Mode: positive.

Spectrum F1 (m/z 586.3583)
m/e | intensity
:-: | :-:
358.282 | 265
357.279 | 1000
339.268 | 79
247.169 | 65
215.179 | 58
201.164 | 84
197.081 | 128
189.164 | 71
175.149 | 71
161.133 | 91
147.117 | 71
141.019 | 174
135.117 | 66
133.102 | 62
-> Ion C30H52NO10+, likely [M+NH4]+ of C30H48O10; structure open. Likely class: Steroids and steroid derivatives. Confidence 0.98. Observed at 4.2 min.
Chance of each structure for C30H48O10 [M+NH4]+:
- 0.14 CC(CCC(=O)O)C1CCC2C3C(O)CC4CC(OC5OC(C(=O)O)C(O)C(O)C5O)CCC4(C)C3CCC12C
- 0.11 chenodeoxycholoyl-24-O-(beta-glucuronate), CC(CCC(=O)OC1OC(C(=O)O)C(O)C(O)C1O)C1CCC2C3C(O)CC4CC(O)CCC4(C)C3CCC12C
- 0.06 hyodeoxycholate 6-O-(beta-glucuronate), CC(CCC(=O)O)C1CCC2C3CC(OC4OC(C(=O)O)C(O)C(O)C4O)C4CC(O)CCC4(C)C3CCC12C
- 0.05 deoxycholic acid 3-glucuronide, CC(CCC(=O)O)C1CCC2C3CCC4CC(OC5OC(C(=O)O)C(O)C(O)C5O)CCC4(C)C3CC(O)C12C
- 0.64 not listed
Peak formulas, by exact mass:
- m/z 133.102 C10H13+
- m/z 135.117 C10H15+
- m/z 141.019 C6H5O4+
- m/z 147.117 C11H15+
- m/z 161.133 C12H17+
- m/z 175.149 C13H19+
- m/z 189.164 C14H21+
- m/z 197.081 C10H13O4+
- m/z 201.164 C15H21+
- m/z 215.179 C16H23+
- m/z 247.169 C16H23O2+
- m/z 357.279 C24H37O2+

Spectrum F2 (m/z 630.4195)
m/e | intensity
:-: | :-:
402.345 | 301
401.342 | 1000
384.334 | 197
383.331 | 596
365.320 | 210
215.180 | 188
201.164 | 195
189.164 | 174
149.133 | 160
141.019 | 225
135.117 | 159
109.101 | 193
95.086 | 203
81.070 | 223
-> Ion C33H60NO10+, likely [M+NH4]+ of C33H56O10; structure open. Likely class: Steroids and steroid derivatives. Confidence 0.95. Observed at 4.3 min.
Peak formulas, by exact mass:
- m/z 81.070 C6H9+
- m/z 95.086 C7H11+
- m/z 109.101 C8H13+
- m/z 135.117 C10H15+
- m/z 141.019 C6H5O4+
- m/z 149.133 C11H17+
- m/z 189.164 C14H21+
- m/z 201.164 C15H21+
- m/z 215.180 C16H23+
- m/z 401.342 C27H45O2+

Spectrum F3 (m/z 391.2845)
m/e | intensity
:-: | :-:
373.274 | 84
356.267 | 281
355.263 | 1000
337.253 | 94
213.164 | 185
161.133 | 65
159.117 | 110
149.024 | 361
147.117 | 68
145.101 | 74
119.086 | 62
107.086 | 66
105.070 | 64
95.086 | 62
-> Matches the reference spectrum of cholic acid. Formula C24H40O5, ion [M+H-H2O]+, structure CC(CCC(=O)O)C1CCC2C3C(O)CC4CC(O)CCC4(C)C3CC(O)C12C. Could also be CC(CCC(=O)O)C1CCC2(O)C3C(O)CC4CC(O)CCC4(C)C3CCC12C. (Lipids and lipid-like molecules > Steroids and steroid derivatives). Observed at 4.3 min.
Peak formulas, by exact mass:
- m/z 95.086 C7H11+
- m/z 105.070 C8H9+
- m/z 107.086 C8H11+
- m/z 119.086 C9H11+
- m/z 145.101 C11H13+
- m/z 147.117 C11H15+
- m/z 149.024 C8H5O3+
- m/z 159.117 C12H15+
- m/z 161.133 C12H17+
- m/z 213.164 C16H21+
- m/z 337.253 C24H33O+ (3 H2O lost)
- m/z 355.263 C24H35O2+ (2 H2O lost)
- m/z 373.274 C24H37O3+ (H2O lost)

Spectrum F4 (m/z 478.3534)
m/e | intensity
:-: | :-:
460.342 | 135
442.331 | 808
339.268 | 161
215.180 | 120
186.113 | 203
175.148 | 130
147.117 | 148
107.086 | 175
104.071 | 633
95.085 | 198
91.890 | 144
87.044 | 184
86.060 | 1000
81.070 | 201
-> Ion C28H48NO5+, likely [M+H]+ of C28H47NO5; structure open. Likely class: Steroids and steroid derivatives. Confidence 0.89. Observed at 4.4 min.
Chance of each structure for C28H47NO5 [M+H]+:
- 0.12 CC(CCC(=O)NCCCC(=O)O)C1CCC2C3CCC4CC(O)CCC4(C)C3CC(O)C12C (in silico)
- 0.88 not listed
Peak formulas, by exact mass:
- m/z 81.070 C6H9+
- m/z 86.060 C4H8NO+
- m/z 87.044 C4H7O2+
- m/z 95.085 C7H11+
- m/z 104.071 C4H10NO2+
- m/z 107.086 C8H11+
- m/z 147.117 C11H15+
- m/z 175.148 C13H19+
- m/z 186.113 C9H16NO3+
- m/z 215.180 C16H23+
- m/z 442.331 C28H44NO3+ (2 H2O lost)
- m/z 460.342 C28H46NO4+ (H2O lost)

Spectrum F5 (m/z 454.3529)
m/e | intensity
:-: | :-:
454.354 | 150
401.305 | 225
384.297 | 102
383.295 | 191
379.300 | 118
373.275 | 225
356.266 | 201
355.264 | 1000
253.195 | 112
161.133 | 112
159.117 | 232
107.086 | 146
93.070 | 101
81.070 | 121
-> Ion C26H48NO5+, likely [M+NH4]+ of C26H44O5; structure open. Likely class: Steroids and steroid derivatives. Confidence 0.96. Observed at 4.4 min.
Chance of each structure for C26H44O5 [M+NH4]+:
- 0.10 CCOC1CCC2(C)C(C1)CC(O)C1C2CC(O)C2(C)C(C(C)CCC(=O)O)CCC12
- 0.07 CCOC1CC2CC(O)CCC2(C)C2CC(O)C3(C)C(C(C)CCC(=O)O)CCC3C12
- 0.07 CCOC(=O)CCC(C)C1CCC2C3C(O)C(O)C4CC(O)CCC4(C)C3CCC12C
- 0.07 CCC1C(O)C2C3CCC(C(C)CCC(=O)O)C3(C)CC(O)C2C2(C)CCC(O)CC12
- 0.06 CCOC(=O)CCC(C)C1CCC2C3C(O)CC4CC(O)CCC4(C)C3CC(O)C12C
- 0.63 not listed
Peak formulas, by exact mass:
- m/z 81.070 C6H9+
- m/z 93.070 C7H9+
- m/z 107.086 C8H11+
- m/z 159.117 C12H15+
- m/z 161.133 C12H17+
- m/z 355.264 C24H35O2+ (C2H13NO3 lost)
- m/z 373.275 C24H37O3+ (C2H11NO2 lost)
- m/z 383.295 C26H39O2+ (H9NO3 lost)
- m/z 401.305 C26H41O3+ (2 H2O + NH3 lost)
- m/z 454.354 C26H48NO5+ (precursor)

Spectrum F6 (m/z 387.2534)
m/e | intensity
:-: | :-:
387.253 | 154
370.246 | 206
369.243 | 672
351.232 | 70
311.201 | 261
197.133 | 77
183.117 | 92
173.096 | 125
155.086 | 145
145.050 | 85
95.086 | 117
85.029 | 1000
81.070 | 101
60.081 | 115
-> Ion formula C24H35O4+; adduct and structure open. Likely class: Steroids and steroid derivatives. Confidence 0.99. Observed at 4.4 min.
Peak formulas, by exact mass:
- m/z 81.070 C6H9+
- m/z 85.029 C4H5O2+
- m/z 95.086 C7H11+
- m/z 145.050 C6H9O4+
- m/z 155.086 C12H11+
- m/z 173.096 C12H13O+
- m/z 183.117 C14H15+
- m/z 197.133 C15H17+
- m/z 311.201 C21H27O2+ (C3H8O2 lost)
- m/z 351.232 C24H31O2+ (2 H2O lost)
- m/z 369.243 C24H33O3+ (H2O lost)
- m/z 387.253 C24H35O4+ (precursor)

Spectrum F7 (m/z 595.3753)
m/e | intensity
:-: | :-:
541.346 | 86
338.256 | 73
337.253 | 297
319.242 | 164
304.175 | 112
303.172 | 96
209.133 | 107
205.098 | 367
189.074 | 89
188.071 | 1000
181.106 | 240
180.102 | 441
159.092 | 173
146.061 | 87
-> Tentative: Trp-CA (C35H50N2O6, [M+H]+), CC(CCC(=O)NC(Cc1c[nH]c2ccccc12)C(=O)O)C1CCC2C3C(O)CC4CC(O)CCC4(C)C3CC(O)C12C, or a close isomer. Observed at 4.5 min.
Peak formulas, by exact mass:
- m/z 146.061 C9H8NO+
- m/z 159.092 C10H11N2+
- m/z 188.071 C11H10NO2+
- m/z 205.098 C11H13N2O2+
- m/z 209.133 C16H17+
- m/z 319.242 C24H31+
- m/z 337.253 C24H33O+

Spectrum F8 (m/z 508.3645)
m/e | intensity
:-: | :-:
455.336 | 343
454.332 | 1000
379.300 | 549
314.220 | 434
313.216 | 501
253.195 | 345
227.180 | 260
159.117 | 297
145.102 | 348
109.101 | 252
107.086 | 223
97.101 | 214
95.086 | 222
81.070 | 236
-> Ion C29H50NO6+, likely [M+H]+ of C29H49NO6; structure open. Likely class: Steroids and steroid derivatives. Confidence 0.94. Observed at 4.5 min.
Chance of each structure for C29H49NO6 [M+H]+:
- 0.12 CC(CCCC(C)C1CCC2C3C(O)CC4CC(O)CCC4(C)C3CC(O)C12C)C(=O)NCC(=O)O (in silico)
- 0.88 not listed
Peak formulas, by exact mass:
- m/z 81.070 C6H9+
- m/z 95.086 C7H11+
- m/z 97.101 C7H13+
- m/z 107.086 C8H11+
- m/z 109.101 C8H13+
- m/z 145.102 C11H13+
- m/z 159.117 C12H15+
- m/z 227.180 C17H23+
- m/z 253.195 C19H25+
- m/z 379.300 C27H39O+
- m/z 454.332 C29H44NO3+ (3 H2O lost)

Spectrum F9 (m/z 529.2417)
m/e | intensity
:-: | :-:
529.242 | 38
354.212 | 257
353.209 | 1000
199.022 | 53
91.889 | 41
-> Ion C27H38NaO9+, likely [M+Na]+ of C27H38O9; structure open. Confidence 0.94. Observed at 4.5 min.
Chance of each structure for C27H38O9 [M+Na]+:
- 0.18 11-Hydroxyprogesterone 11-glucuronide, CC(=O)C1CCC2C3CCC4=CC(=O)CCC4(C)C3C(OC3OC(C(=O)O)C(O)C(O)C3O)CC12C
- 0.82 not listed
Peak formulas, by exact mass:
- m/z 199.022 C6H8NaO6+
- m/z 353.209 C21H30NaO3+
- m/z 529.242 C27H38NaO9+ (precursor)

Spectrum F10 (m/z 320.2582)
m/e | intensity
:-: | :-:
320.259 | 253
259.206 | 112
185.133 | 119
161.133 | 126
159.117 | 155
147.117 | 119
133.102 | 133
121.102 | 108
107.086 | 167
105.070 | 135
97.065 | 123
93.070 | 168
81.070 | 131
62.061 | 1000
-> NAE 18:4, C20H33NO2, [M+H]+; N-acylethanolamine by its class-specific fragments. Observed at 4.5 min.
Peak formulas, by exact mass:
- m/z 62.061 C2H8NO+
- m/z 81.070 C6H9+
- m/z 93.070 C7H9+
- m/z 97.065 C6H9O+
- m/z 105.070 C8H9+
- m/z 107.086 C8H11+
- m/z 121.102 C9H13+
- m/z 133.102 C10H13+
- m/z 147.117 C11H15+
- m/z 159.117 C12H15+
- m/z 161.133 C12H17+
- m/z 259.206 C18H27O+ (C2H7NO lost)
- m/z 320.259 C20H34NO2+ (precursor)

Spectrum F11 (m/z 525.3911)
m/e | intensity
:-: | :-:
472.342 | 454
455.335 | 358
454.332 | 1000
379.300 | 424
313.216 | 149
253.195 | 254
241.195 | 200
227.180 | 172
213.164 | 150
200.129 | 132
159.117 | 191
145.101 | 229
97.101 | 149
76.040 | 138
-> Ion C29H53N2O6+, likely [M+NH4]+ of C29H49NO6; structure open. Likely class: Steroids and steroid derivatives. Confidence 0.90. Observed at 4.5 min.
Chance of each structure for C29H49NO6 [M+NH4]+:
- 0.13 CC(CCCC(C)C1CCC2C3C(O)CC4CC(O)CCC4(C)C3CC(O)C12C)C(=O)NCC(=O)O (in silico)
- 0.87 not listed
Peak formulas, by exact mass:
- m/z 76.040 C2H6NO2+
- m/z 97.101 C7H13+
- m/z 145.101 C11H13+
- m/z 159.117 C12H15+
- m/z 200.129 C10H18NO3+
- m/z 213.164 C16H21+
- m/z 227.180 C17H23+
- m/z 241.195 C18H25+
- m/z 253.195 C19H25+
- m/z 379.300 C27H39O+
- m/z 454.332 C29H44NO3+ (H9NO3 lost)
- m/z 472.342 C29H46NO4+ (2 H2O + NH3 lost)

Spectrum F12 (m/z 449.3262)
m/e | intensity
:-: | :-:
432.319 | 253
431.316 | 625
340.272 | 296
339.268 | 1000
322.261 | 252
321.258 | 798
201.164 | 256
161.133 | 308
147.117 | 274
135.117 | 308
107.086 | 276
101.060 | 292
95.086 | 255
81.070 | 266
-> Ion formula C27H45O5+; adduct and structure open. Likely class: Steroids and steroid derivatives. Confidence 0.99. Observed at 4.5 min.
Peak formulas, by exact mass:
- m/z 81.070 C6H9+
- m/z 95.086 C7H11+
- m/z 101.060 C5H9O2+
- m/z 107.086 C8H11+
- m/z 135.117 C10H15+
- m/z 147.117 C11H15+
- m/z 161.133 C12H17+
- m/z 201.164 C15H21+
- m/z 321.258 C24H33+
- m/z 339.268 C24H35O+
- m/z 431.316 C27H43O4+ (H2O lost)

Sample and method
Organism or sample type: Homo sapiens
Acquired on: Q Exactive
Study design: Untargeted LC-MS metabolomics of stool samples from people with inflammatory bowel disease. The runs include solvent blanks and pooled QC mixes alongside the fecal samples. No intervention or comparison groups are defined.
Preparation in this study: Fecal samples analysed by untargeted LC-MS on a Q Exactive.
Material: feces
Clinical group: inflammatory bowel disease
Project: IBD Stool Samples Metabolomics
Repository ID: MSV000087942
